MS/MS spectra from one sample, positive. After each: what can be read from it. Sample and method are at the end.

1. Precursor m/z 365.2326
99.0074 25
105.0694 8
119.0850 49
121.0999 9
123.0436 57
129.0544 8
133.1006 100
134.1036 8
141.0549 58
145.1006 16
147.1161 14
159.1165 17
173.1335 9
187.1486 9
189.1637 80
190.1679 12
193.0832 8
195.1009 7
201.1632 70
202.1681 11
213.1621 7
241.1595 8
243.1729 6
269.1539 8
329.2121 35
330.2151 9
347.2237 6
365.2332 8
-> C21H33O5+; most likely C21H32O5 as [M+H]+. No structure assigned. Class: Naphthopyrans. Observed at 247 s.
Candidates for C21H32O5 [M+H]+, with the chance of each: Talarolutin B, CC1CC(=O)C2=C(O1)OC1(C)CCC3C(C)(C)C(O)CC(O)C3(C)C1C2 (0.45); CC1CC(=O)C2=C(O1)OC1(C)C(O)CC3C(C)(C)C(O)CCC3(C)C1C2 (0.20); none of these (0.35)
Peak assignments: m/z 99.0074 C4H3O3+; m/z 105.0694 C8H9+; m/z 119.0850 C9H11+; m/z 121.0999 C9H13+; m/z 129.0544 C6H9O3+; m/z 133.1006 C10H13+; m/z 141.0549 C7H9O3+; m/z 145.1006 C11H13+; m/z 147.1161 C11H15+; m/z 159.1165 C12H15+; m/z 189.1637 C14H21+ (loss of C7H12O5); m/z 195.1009 C11H15O3+ (loss of C10H18O2); m/z 201.1632 C15H21+ (loss of C6H12O5); m/z 213.1621 C16H21+ (loss of C5H12O5); m/z 243.1729 C17H23O+ (loss of C4H10O4); m/z 269.1539 C18H21O2+ (loss of C3H12O3); m/z 365.2332 precursor

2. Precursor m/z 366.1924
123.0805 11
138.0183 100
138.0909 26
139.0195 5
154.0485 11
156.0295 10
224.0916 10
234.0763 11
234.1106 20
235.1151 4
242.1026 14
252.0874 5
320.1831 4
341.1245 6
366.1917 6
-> C19H28NO6+; most likely C19H27NO6 as [M+H]+. No structure assigned. Observed at 294 s.
Candidates for C19H27NO6 [M+H]+, with the chance of each: Harzianic acid, CCCC=CC=CC(O)=C1C(=O)C(CC(O)(C(=O)O)C(C)C)N(C)C1=O (0.45); none of these (0.55)
Peak assignments: m/z 123.0805 C8H11O+; m/z 138.0183 C6H4NO3+; m/z 138.0909 C8H12NO+; m/z 154.0485 C7H8NO3+; m/z 156.0295 C6H6NO4+; m/z 224.0916 C11H14NO4+ (loss of C8H14O2); m/z 234.0763 C12H12NO4+ (loss of C7H16O2); m/z 242.1026 C11H16NO5+ (loss of C8H12O); m/z 366.1917 precursor

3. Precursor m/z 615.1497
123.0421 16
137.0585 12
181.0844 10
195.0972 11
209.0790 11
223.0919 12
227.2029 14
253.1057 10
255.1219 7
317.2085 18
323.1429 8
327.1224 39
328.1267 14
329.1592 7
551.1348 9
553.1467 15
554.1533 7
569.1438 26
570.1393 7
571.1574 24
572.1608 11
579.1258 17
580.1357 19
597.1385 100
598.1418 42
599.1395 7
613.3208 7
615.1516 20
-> Composition C33H27O12+; not identified further. Observed at 319 s.
Peak assignments: m/z 137.0585 C8H9O2+; m/z 181.0844 C10H13O3+; m/z 253.1057 C13H17O5+; m/z 323.1429 C24H19O+; m/z 327.1224 C19H19O5+; m/z 553.1467 C32H25O9+ (loss of CH2O3); m/z 569.1438 C32H25O10+ (loss of CH2O2); m/z 571.1574 C32H27O10+ (loss of CO2); m/z 579.1258 C33H23O10+ (loss of 2 H2O); m/z 580.1357 C33H24O10+•; m/z 597.1385 C33H25O11+ (loss of H2O); m/z 615.1516 precursor

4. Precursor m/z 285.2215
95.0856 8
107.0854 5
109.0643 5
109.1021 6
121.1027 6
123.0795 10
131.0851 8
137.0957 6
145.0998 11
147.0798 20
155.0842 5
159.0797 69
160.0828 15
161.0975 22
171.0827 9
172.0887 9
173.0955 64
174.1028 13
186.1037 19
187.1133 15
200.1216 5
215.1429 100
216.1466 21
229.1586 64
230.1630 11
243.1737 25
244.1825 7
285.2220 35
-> Composition C20H29O+; not identified further. Observed at 324 s.
Candidates for C20H30O2 [M+H-H2O]+, with the chance of each: 8,19-dihydroxyserrulat-14-ene, CC(C)=CCCC(C)C1CCC(C)c2c(O)cc(CO)cc21 (0.15); none of these (0.85)
Peak assignments: m/z 95.0856 C7H11+ (loss of C13H18O); m/z 107.0854 C8H11+ (loss of C12H18O); m/z 109.0643 C7H9O+ (loss of C13H20); m/z 123.0795 C8H11O+ (loss of C12H18); m/z 131.0851 C10H11+ (loss of C10H18O); m/z 137.0957 C9H13O+ (loss of C11H16); m/z 145.0998 C11H13+ (loss of C9H16O); m/z 147.0798 C10H11O+ (loss of C10H18); m/z 155.0842 C12H11+ (loss of C8H18O); m/z 159.0797 C11H11O+ (loss of C9H18); m/z 173.0955 C12H13O+ (loss of C8H16); m/z 174.1028 C12H14O+•; m/z 186.1037 C13H14O+•; m/z 215.1429 C15H19O+ (loss of C5H10); m/z 229.1586 C16H21O+ (loss of C4H8); m/z 243.1737 C17H23O+ (loss of C3H6); m/z 285.2220 precursor

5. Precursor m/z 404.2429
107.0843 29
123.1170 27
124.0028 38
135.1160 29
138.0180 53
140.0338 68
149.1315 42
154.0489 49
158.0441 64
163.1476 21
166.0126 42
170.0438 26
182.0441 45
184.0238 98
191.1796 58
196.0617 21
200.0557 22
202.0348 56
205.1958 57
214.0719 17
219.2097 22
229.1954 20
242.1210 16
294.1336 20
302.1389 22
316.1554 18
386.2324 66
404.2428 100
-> Ion formula probably C23H34NO5+. Observed at 341 s.
Peak assignments: m/z 107.0843 C8H11+; m/z 123.1170 C9H15+; m/z 135.1160 C10H15+; m/z 138.0180 C6H4NO3+; m/z 140.0338 C6H6NO3+; m/z 149.1315 C11H17+; m/z 154.0489 C7H8NO3+; m/z 158.0441 C6H8NO4+; m/z 163.1476 C12H19+; m/z 166.0126 C7H4NO4+; m/z 170.0438 C7H8NO4+; m/z 182.0441 C8H8NO4+; m/z 184.0238 C7H6NO5+; m/z 191.1796 C14H23+; m/z 219.2097 C16H27+ (loss of C7H7NO5); m/z 229.1954 C17H25+ (loss of C6H9NO5); m/z 294.1336 C15H20NO5+ (loss of C8H14); m/z 302.1389 C17H20NO4+ (loss of C6H14O); m/z 386.2324 C23H32NO4+ (loss of H2O); m/z 404.2428 precursor

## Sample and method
Sample origin: Mortierella alpina
MS platform: impact HD
Preparation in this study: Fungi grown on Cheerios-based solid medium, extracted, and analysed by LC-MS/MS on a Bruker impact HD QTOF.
Material: fungal culture extract
Medium: Cheerios-based medium
Study: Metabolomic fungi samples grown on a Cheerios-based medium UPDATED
Tags: Metabolomic, fungi, Microbes, Cheerios
